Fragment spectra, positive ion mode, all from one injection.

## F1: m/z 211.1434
30-100%: 211.143 [C11H19N2O2+ precursor] / 179.118 [C10H15N2O+ loss of CH4O] / 152.094 [C8H12N2O+•] / 151.087 [C8H11N2O+ loss of C3H8O] / 123.092 [C7H11N2+ loss of C4H8O2] | 10-30%: 194.142 / 165.139 [C10H17N2+ loss of CH2O2] / 137.071 [C7H9N2O+ loss of C4H10O] | 0-10%: 169.098 / 168.089
Result: C11H19N2O2+; most likely C11H18N2O2 as [M+H]+. No structure assigned. Likely class: Diazines. (p = 0.96). tR 7.2 min.
Possible structures for C11H18N2O2 [M+H]+ (probability): 1-hydroxy-3-(2-methylpropyl)-6-propan-2-ylpyrazin-2-one, CC(C)Cc1ncc(C(C)C)n(O)c1=O 0.24; 1-hydroxy-6-(2-methylpropyl)-3-propan-2-ylpyrazin-2-one, CC(C)Cc1cnc(C(C)C)c(=O)n1O 0.16; not listed 0.60

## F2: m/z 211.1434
30-100%: 137.071 [C7H9N2O+ loss of C4H10O] / 123.092 [C7H11N2+ loss of C4H8O2] / 109.076 [C6H9N2+] / 108.069 [C6H8N2+•] / 82.065 [C5H8N+] / 67.042 / 41.038 [C3H5+] | 10-30%: 151.085 [C8H11N2O+ loss of C3H8O] / 107.060 [C6H7N2+] / 84.080 [C5H10N+]
Result: C11H19N2O2+; most likely C11H18N2O2 as [M+H]+. No structure assigned. (p = 0.95). tR 7.2 min.

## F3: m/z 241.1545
30-100%: 241.155 [C12H21N2O3+ precursor] / 169.097 [C8H13N2O2+ loss of C4H8O] / 152.094 [C8H12N2O+•] / 151.086 [C8H11N2O+ loss of C4H10O2] / 137.071 [C7H9N2O+] / 110.047 [C5H6N2O+•] / 109.040 [C5H5N2O+] | 10-30%: 206.142 [C12H18N2O+•] / 191.118 [C11H15N2O+ loss of CH6O2] / 81.045 [C4H5N2+]
Result: C12H21N2O3+; most likely C12H20N2O3 as [M+H]+. No structure assigned. Likely class: Diazines. (p = 0.98). tR 7.2 min.
Possible structures for C12H20N2O3 [M+H]+ (probability): Neohydroxyaspergillic Acid, CC(C)Cc1ncc(C(O)C(C)C)n(O)c1=O 0.19; CCC(C)(O)c1cnc(CC(C)C)c(=O)n1O 0.16; not listed 0.65

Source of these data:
Species: Aspergillus section Flavi
MS platform: Agilent Quadrupole Time-of-Flight LC/MS
Time: 7 days
Medium: Czapek yeast agar (CYA)
Material: agar culture plugs
Extract: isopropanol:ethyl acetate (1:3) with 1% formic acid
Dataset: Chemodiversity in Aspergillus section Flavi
